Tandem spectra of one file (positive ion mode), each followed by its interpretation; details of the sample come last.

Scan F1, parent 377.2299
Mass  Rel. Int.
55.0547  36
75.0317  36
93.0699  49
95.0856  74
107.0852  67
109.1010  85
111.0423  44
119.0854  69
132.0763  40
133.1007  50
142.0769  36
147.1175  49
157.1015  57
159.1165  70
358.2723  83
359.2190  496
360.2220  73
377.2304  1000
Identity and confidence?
Ion C20H34NaO5+, likely [M+Na]+ of C20H34O5; structure open. Estimated probability 0.96. Retention time: 4.7 min.
Annotated peaks: 377.2304 C20H34NaO5+ (precursor) | 359.2190 C20H32NaO4+ loss of H2O | 159.1165 C12H15+ | 157.1015 C12H13+ | 147.1175 C11H15+ | 133.1007 C10H13+ | 119.0854 C9H11+ | 111.0423 C4H8NaO2+ | 109.1010 C8H13+ | 107.0852 C8H11+ | 95.0856 C7H11+ | 93.0699 C7H9+ | 55.0547 C4H7+
Structure candidates for C20H34O5 [M+Na]+, most likely first: C=C1CC2OC(C3C(C(C)C)CC(O)C(C)(O)C23)C(C)(O)CCC1O, p=0.13 | CC1C2CCC3C(O)C2(CC(O)C2(O)C1CC(O)C2(C)C)CC3(C)O, p=0.12 | CC1(O)CC23CC1CCC2C(C)(O)C1CC(O)C(C)(C)C1(O)C(O)C3, p=0.06 | CC1(O)CC23CC(O)C4(O)C(CCC4(C)C)C(C)(O)C2CCC1C3O, p=0.06 | none of these, p=0.63

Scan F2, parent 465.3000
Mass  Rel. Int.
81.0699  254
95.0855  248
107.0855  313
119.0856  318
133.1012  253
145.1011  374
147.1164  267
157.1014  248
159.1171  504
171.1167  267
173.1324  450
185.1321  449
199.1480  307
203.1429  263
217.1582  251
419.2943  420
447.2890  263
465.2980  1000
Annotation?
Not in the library, but it fragments like Dysolenticin B (CC(C)=CC1C=C(C2CCC3(C)C4=CCC5C(C)(C)C(=O)CCC5(C)C4CCC23C)C(=O)O1) offset by +13.9793 = +O -H2. Formula C30H40O4, [M+H]+. The link is tentative. Retention time: 5.4 min.
Annotated peaks: 465.2980 C30H41O4+ (precursor) | 447.2890 C30H39O3+ loss of H2O | 419.2943 C29H39O2+ loss of CH2O2 | 217.1582 C15H21O+ | 203.1429 C14H19O+ | 199.1480 C15H19+ | 185.1321 C14H17+ | 173.1324 C13H17+ | 171.1167 C13H15+ | 159.1171 C12H15+ | 157.1014 C12H13+ | 147.1164 C11H15+ | 145.1011 C11H13+ | 133.1012 C10H13+ | 119.0856 C9H11+ | 107.0855 C8H11+

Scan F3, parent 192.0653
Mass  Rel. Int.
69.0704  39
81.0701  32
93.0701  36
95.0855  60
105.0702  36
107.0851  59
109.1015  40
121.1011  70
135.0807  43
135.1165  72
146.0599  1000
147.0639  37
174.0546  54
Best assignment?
Ion C10H10NO3+, likely [M+H]+ of C10H9NO3; structure open. Estimated probability 0.92. Retention time: 5.6 min.
Annotated peaks: 174.0546 C10H8NO2+ loss of H2O | 146.0599 C9H8NO+ loss of CH2O2

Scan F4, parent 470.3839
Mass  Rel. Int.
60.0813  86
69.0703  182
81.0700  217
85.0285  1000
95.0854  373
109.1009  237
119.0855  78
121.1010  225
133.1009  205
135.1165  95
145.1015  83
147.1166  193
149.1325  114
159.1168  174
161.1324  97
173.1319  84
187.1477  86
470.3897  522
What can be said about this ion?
Level 3: CAR 20:1;O | C27H51NO5 | [M+H]+. Retention time: 5.9 min.
Annotated peaks: 187.1477 C14H19+ | 173.1319 C13H17+ | 161.1324 C12H17+ | 159.1168 C12H15+ | 149.1325 C11H17+ | 147.1166 C11H15+ | 145.1015 C11H13+ | 135.1165 C10H15+ | 133.1009 C10H13+ | 121.1010 C9H13+ | 119.0855 C9H11+ | 109.1009 C8H13+ | 95.0854 C7H11+ | 85.0285 C4H5O2+ | 81.0700 C6H9+ | 69.0703 C5H9+ | 60.0813 C3H10N+

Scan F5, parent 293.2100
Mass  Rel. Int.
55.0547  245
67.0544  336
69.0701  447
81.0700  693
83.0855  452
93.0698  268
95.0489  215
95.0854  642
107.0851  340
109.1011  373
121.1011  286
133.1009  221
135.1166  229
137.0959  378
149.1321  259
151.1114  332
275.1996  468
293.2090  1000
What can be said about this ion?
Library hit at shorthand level: FA 18:3;O2 | C18H30O4 | [M+H-H2O]+. Only the carbons, unsaturation and extra oxygens of the chain are known. Retention time: 6.4 min.
Annotated peaks: 293.2090 C18H29O3+ (precursor) | 275.1996 C18H27O2+ loss of H2O | 151.1114 C10H15O+ | 149.1321 C11H17+ | 137.0959 C9H13O+ | 135.1166 C10H15+ | 133.1009 C10H13+ | 121.1011 C9H13+ | 109.1011 C8H13+ | 107.0851 C8H11+ | 95.0854 C7H11+ | 95.0489 C6H7O+ | 93.0698 C7H9+ | 83.0855 C6H11+ | 81.0700 C6H9+ | 69.0701 C5H9+ | 67.0544 C5H7+ | 55.0547 C4H7+

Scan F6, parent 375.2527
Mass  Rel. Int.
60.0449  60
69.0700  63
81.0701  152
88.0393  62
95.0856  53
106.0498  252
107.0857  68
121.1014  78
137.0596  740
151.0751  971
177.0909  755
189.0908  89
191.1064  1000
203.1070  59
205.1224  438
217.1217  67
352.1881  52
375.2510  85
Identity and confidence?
Ion formula C23H35O4+; adduct and structure open. Estimated probability 1.00. Retention time: 6.5 min.
Annotated peaks: 375.2510 C23H35O4+ (precursor) | 217.1217 C14H17O2+ | 205.1224 C13H17O2+ | 203.1070 C13H15O2+ | 191.1064 C12H15O2+ | 189.0908 C12H13O2+ | 177.0909 C11H13O2+ | 151.0751 C9H11O2+ | 137.0596 C8H9O2+ | 121.1014 C9H13+ | 107.0857 C8H11+ | 95.0856 C7H11+ | 81.0701 C6H9+ | 69.0700 C5H9+

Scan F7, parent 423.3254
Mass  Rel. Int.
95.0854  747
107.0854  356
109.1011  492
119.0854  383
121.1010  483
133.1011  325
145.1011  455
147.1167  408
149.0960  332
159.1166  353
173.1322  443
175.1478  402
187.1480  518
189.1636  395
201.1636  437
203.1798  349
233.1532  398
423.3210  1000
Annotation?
Unassigned. Retention time: 6.6 min.

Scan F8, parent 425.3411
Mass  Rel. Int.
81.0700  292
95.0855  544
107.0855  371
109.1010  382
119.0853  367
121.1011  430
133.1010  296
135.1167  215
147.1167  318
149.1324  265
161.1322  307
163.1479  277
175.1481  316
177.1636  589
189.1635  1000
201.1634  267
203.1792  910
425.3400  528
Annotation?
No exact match. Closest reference: 3-Hydroxy-11-ursen-28,13-olide, CC1CCC23CCC4(C)C5(C)CCC6C(C)(C)C(O)CCC6(C)C5C=CC4(OC2=O)C3C1C ([M+H-H2O]+ 437.3414), shifted by -12.0000 (-C). That gives C29H45O2+. The formula is firmer than the structure. Retention time: 7.2 min.
Annotated peaks: 425.3400 C29H45O2+ (precursor) | 203.1792 C15H23+ | 201.1634 C15H21+ | 189.1635 C14H21+ | 177.1636 C13H21+ | 175.1481 C13H19+ | 163.1479 C12H19+ | 161.1322 C12H17+ | 149.1324 C11H17+ | 147.1167 C11H15+ | 135.1167 C10H15+ | 133.1010 C10H13+ | 121.1011 C9H13+ | 119.0853 C9H11+ | 109.1010 C8H13+ | 107.0855 C8H11+ | 95.0855 C7H11+ | 81.0700 C6H9+

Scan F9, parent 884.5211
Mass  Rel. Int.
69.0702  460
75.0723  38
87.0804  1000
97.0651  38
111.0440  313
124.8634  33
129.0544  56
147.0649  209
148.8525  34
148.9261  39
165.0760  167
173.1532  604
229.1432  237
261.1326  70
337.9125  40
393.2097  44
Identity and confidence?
Ion C42H78NO18+, likely [M+NH4]+ of C42H74O18; structure open. Likely class: Peptidomimetics. Estimated probability 0.97. Retention time: 7.4 min.
Annotated peaks: 393.2097 C18H33O9+ | 261.1326 C12H21O6+ | 229.1432 C12H21O4+ | 173.1532 C10H21O2+ | 165.0760 C6H13O5+ | 147.0649 C6H11O4+ | 129.0544 C6H9O3+ | 111.0440 C6H7O2+ | 87.0804 C5H11O+ | 69.0702 C5H9+
Structure candidates for C42H74O18 [M+NH4]+, most likely first: CCC(C)C(O)C(=O)OC(C(=O)OC(C(=O)OCC(O)C(O)C(O)C(O)COC(=O)C(OC(=O)C(OC(=O)C(O)C(C)CC)C(C)CC)C(C)CC)C(C)CC)C(C)CC, p=0.23 | CCC(C)C(O)C(=O)OC(C(=O)OC(C(=O)OC(C(=O)OC(C(=O)OC(C(=O)OCC(O)C(O)C(O)C(O)CO)C(C)CC)C(C)CC)C(C)CC)C(C)CC)C(C)CC (in silico), p=0.08 | none of these, p=0.69

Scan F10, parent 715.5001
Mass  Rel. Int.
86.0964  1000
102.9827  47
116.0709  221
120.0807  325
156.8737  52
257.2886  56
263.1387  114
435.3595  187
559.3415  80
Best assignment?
Ion C40H67N4O7+, likely [M+H]+ of C40H66N4O7; structure open. Estimated probability 0.94. Retention time: 7.9 min.
Annotated peaks: 435.3595 C26H47N2O3+ | 263.1387 C14H19N2O3+ | 120.0807 C8H10N+ | 116.0709 C5H10NO2+ | 86.0964 C5H12N+

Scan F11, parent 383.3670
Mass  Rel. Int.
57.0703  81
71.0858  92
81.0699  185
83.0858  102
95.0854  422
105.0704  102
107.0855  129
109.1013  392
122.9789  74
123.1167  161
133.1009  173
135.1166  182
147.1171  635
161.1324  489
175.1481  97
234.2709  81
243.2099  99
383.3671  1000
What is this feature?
Ion formula C28H47+; adduct and structure open. Estimated probability 1.00. Retention time: 8.7 min.
Annotated peaks: 383.3671 C28H47+ (precursor) | 243.2099 C18H27+ | 175.1481 C13H19+ | 161.1324 C12H17+ | 147.1171 C11H15+ | 135.1166 C10H15+ | 133.1009 C10H13+ | 123.1167 C9H15+ | 109.1013 C8H13+ | 107.0855 C8H11+ | 105.0704 C8H9+ | 95.0854 C7H11+ | 83.0858 C6H11+ | 81.0699 C6H9+ | 71.0858 C5H11+ | 57.0703 C4H9+

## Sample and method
Organism: Mus musculus
MS platform: Q Exactive
Strain: C57BL/6N
Sleep: ad libitum
Material: stool
Extract: methanol-water (1:1)
Treatment: BBS (control)
Time: pre sleep deprivation
Latitude and longitude as deposited: 42.06 N, 87.67 W
Method: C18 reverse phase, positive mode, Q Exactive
Data set: ONR Primary - Stool
